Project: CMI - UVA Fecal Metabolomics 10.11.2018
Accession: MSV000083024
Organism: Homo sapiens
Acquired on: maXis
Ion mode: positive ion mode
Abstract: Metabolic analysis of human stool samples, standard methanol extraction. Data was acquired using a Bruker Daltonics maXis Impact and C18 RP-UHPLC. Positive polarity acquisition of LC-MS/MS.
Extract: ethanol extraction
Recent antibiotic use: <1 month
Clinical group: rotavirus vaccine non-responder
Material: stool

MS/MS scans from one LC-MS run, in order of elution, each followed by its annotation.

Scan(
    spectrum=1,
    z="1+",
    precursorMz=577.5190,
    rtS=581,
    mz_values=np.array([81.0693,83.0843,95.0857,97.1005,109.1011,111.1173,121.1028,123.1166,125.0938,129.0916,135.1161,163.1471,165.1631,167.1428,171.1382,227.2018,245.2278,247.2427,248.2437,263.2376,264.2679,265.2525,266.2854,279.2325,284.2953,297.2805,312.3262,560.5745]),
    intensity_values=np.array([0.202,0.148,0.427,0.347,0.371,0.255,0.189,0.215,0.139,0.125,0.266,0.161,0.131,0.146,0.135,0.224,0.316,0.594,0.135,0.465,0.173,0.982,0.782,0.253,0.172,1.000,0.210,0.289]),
    ion=["C6H9+","","C7H11+","C7H13+","C8H13+","C8H15+","","C9H15+","","C7H13O2+","C10H15+","","C12H21+","C11H19O+","C10H19O2+","C14H27O2+","C18H29+","C18H31+","","C18H31O+","","C18H33O+","","C18H31O2+","","C19H37O2+","",""]
)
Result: The ion is C37H69O4+. Likely class: Fatty Acyls. Confidence 0.99.

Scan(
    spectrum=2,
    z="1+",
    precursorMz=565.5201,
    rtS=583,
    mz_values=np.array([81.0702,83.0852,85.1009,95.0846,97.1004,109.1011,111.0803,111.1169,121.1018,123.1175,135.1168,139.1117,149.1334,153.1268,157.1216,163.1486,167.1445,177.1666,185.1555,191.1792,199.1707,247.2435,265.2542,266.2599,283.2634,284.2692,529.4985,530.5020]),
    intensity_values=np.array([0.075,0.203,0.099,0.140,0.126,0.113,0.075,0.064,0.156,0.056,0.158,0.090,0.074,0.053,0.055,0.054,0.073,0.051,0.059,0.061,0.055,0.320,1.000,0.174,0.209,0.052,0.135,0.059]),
    ion=["C6H9+","C6H11+","C6H13+","","","C8H13+","C7H11O+","C8H15+","C9H13+","C9H15+","C10H15+","C9H15O+","C11H17+","C10H17O+","C9H17O2+","C12H19+","","","","C14H23+","","C18H31+","C18H33O+","","C18H35O2+","","C36H65O2+ (2 H2O lost)",""]
)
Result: The ion is C36H69O4+. Confidence 1.00.

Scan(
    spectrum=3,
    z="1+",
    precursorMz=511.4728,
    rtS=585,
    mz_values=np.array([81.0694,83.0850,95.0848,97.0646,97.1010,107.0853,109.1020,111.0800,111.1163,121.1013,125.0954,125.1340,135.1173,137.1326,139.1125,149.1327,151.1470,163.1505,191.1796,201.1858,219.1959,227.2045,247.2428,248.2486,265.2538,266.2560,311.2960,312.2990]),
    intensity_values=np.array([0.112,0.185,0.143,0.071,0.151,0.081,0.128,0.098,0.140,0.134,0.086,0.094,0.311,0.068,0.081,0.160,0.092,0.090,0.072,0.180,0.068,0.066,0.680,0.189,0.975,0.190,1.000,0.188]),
    ion=["C6H9+","C6H11+","C7H11+","C6H9O+","C7H13+","C8H11+","C8H13+","C7H11O+","C8H15+","C9H13+","C8H13O+","","C10H15+","C10H17+","C9H15O+","C11H17+","","","C14H23+","C12H25O2+","C12H27O3+","","C18H31+","","C18H33O+","","C20H39O2+",""]
)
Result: The ion is C32H63O4+. Confidence 0.94.

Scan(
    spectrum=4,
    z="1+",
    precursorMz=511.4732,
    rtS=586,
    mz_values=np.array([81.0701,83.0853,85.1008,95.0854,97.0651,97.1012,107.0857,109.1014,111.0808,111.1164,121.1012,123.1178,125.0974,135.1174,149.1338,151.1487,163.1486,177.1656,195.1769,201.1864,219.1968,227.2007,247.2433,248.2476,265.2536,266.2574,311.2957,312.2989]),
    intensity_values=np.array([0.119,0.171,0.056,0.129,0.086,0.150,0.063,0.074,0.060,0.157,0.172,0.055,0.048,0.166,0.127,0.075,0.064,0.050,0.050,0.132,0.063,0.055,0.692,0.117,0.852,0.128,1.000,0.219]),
    ion=["C6H9+","C6H11+","C6H13+","C7H11+","C6H9O+","C7H13+","C8H11+","C8H13+","C7H11O+","C8H15+","C9H13+","C9H15+","","C10H15+","","C11H19+","C12H19+","","","","C12H27O3+","C14H27O2+","C18H31+","","C18H33O+","","C20H39O2+",""]
)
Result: The ion is C32H63O4+. Confidence 0.94.

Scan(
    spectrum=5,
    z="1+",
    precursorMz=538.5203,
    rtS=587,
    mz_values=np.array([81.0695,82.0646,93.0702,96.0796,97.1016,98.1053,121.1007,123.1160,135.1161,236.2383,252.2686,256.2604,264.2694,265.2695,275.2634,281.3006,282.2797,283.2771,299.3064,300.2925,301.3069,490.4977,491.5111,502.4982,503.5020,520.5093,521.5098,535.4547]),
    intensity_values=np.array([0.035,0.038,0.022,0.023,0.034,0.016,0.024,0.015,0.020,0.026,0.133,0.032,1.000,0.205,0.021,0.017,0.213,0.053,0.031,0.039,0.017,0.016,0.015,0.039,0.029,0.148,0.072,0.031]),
    ion=["","","","","","","","","","","C17H34N+","","C18H34N+","","","","C18H36NO+","","","","","","","","","C34H66NO2+ (H2O lost)","",""]
)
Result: Head-group and chain ions give ceramide: Cer 18:1;O2/16:0, C34H67NO3, [M+H]+.

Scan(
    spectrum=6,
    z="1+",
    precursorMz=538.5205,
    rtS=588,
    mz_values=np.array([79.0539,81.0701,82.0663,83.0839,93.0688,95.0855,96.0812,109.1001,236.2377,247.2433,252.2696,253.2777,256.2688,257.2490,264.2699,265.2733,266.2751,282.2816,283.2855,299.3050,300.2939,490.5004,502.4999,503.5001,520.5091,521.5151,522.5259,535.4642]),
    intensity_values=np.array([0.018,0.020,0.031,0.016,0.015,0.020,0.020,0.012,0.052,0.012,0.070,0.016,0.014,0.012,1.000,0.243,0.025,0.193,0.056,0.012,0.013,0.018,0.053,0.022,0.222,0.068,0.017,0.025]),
    ion=["","","","","","","","","C16H30N+","","C17H34N+","","","","C18H34N+","","","","","","","","C34H64NO+ (2 H2O lost)","","C34H66NO2+ (H2O lost)","","",""]
)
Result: Fragments are those of a ceramide. Mass fits Cer 18:1;O2/16:0, C34H67NO3, as [M+H]+.

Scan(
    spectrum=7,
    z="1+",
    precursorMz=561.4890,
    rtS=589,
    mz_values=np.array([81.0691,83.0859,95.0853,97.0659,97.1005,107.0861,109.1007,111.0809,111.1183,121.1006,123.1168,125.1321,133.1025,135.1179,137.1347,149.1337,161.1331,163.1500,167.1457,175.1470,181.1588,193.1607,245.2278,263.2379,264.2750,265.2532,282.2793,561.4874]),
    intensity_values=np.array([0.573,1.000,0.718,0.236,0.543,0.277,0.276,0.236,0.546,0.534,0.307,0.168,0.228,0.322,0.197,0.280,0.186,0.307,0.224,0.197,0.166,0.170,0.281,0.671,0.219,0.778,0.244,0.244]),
    ion=["C6H9+","C6H11+","C7H11+","C6H9O+","C7H13+","C8H11+","C8H13+","C7H11O+","","C9H13+","C9H15+","C9H17+","","C10H15+","","C11H17+","C12H17+","","","","C12H21O+","","C18H29+","C18H31O+","","C18H33O+","","C36H65O4+ (precursor)"]
)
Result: The ion is C36H65O4+. Confidence 1.00.

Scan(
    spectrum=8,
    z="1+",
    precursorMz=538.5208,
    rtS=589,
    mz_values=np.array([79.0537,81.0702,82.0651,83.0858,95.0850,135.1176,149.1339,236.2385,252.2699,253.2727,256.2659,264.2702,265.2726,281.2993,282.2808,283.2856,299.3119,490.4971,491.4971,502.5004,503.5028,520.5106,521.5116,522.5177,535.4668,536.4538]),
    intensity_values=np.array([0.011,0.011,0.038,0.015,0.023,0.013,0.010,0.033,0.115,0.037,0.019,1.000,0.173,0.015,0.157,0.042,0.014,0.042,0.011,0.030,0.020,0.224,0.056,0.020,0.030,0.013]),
    ion=["","","","","","","","","C17H34N+","","","C18H34N+","","","C18H36NO+","","","C33H64NO+ (CH4O2 lost)","","","","C34H66NO2+ (H2O lost)","","","",""]
)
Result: [M+H]+ of Cer 18:1;O2/16:0, C34H67NO3 (rule-based lipid annotation).

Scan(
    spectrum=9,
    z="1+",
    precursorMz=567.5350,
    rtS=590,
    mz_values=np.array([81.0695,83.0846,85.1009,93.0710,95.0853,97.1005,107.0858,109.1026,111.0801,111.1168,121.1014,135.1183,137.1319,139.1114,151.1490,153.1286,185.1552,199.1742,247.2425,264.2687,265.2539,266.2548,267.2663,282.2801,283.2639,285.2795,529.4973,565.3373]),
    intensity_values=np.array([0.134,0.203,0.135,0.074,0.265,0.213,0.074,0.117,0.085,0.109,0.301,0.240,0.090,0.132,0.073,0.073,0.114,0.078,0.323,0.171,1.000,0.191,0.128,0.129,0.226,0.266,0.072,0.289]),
    ion=["C6H9+","","C6H13+","C7H9+","C7H11+","C7H13+","C8H11+","","C7H11O+","C8H15+","C9H13+","","C10H17+","C9H15O+","C11H19+","C10H17O+","","","C18H31+","","C18H33O+","","","","C18H35O2+","C18H37O2+","",""]
)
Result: The ion is C36H71O4+. Confidence 0.98.

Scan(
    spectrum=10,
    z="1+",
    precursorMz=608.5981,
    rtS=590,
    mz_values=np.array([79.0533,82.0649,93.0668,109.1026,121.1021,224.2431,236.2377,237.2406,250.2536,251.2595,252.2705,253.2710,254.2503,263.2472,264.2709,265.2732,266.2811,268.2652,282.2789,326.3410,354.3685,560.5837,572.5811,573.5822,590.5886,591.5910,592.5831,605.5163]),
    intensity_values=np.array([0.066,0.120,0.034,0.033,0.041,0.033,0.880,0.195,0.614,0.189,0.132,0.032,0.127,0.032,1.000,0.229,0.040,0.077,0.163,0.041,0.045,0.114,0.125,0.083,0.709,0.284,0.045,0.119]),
    ion=["","C5H8N+","","","C9H13+","","C16H30N+","","C17H32N+","","","","","","","","","C17H34NO+","C18H36NO+","C21H44NO+","","","","","C39H76NO2+ (H2O lost)","","",""]
)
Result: [M+H]+ of Cer 39:1;O2, C39H77NO3 (rule-based lipid annotation).

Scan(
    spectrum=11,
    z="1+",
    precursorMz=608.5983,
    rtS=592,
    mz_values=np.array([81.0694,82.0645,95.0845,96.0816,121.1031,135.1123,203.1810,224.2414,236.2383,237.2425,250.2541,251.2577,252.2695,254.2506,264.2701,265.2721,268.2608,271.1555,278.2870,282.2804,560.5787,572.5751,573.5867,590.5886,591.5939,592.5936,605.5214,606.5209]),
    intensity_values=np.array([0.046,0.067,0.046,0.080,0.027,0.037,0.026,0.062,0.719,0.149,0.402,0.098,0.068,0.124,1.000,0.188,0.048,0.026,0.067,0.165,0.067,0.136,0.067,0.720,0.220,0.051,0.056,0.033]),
    ion=["C6H9+","C5H8N+","","C6H10N+","","","","","C16H30N+","","C17H32N+","","C17H34N+","","C18H34N+","","","","","C18H36NO+","C38H74NO+ (CH4O2 lost)","C39H74NO+ (2 H2O lost)","","C39H76NO2+ (H2O lost)","","","",""]
)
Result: Cer 39:1;O2, C39H77NO3, [M+H]+; ceramide by its class-specific fragments.

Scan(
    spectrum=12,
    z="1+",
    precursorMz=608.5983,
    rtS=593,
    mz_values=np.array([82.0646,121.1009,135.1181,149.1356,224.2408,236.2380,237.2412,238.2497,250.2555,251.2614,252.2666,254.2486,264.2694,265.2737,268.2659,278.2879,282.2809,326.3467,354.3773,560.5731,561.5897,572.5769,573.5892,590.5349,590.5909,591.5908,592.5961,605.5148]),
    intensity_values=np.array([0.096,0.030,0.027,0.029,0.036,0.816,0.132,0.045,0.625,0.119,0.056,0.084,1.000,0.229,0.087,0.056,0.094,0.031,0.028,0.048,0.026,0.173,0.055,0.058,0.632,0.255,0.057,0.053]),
    ion=["C5H8N+","","","","","C16H30N+","","","","","","C16H32NO+","C18H34N+","","","","C18H36NO+","","","","","C39H74NO+ (2 H2O lost)","","","C39H76NO2+ (H2O lost)","","",""]
)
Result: Level 3: Cer 39:1;O2 | C39H77NO3 | [M+H]+.

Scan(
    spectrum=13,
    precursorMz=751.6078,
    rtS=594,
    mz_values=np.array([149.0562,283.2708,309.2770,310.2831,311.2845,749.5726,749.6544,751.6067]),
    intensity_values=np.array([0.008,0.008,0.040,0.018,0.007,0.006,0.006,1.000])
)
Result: Unassigned.

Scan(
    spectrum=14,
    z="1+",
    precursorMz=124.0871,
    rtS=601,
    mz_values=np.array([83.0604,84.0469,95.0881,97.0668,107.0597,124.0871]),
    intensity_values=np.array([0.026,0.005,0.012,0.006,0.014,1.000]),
    ion=["C4H7N2+ (C2H3N lost)","","","","C6H7N2+ (NH3 lost)","C6H10N3+ (precursor)"]
)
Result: The ion is C6H10N3+. Confidence 1.00.
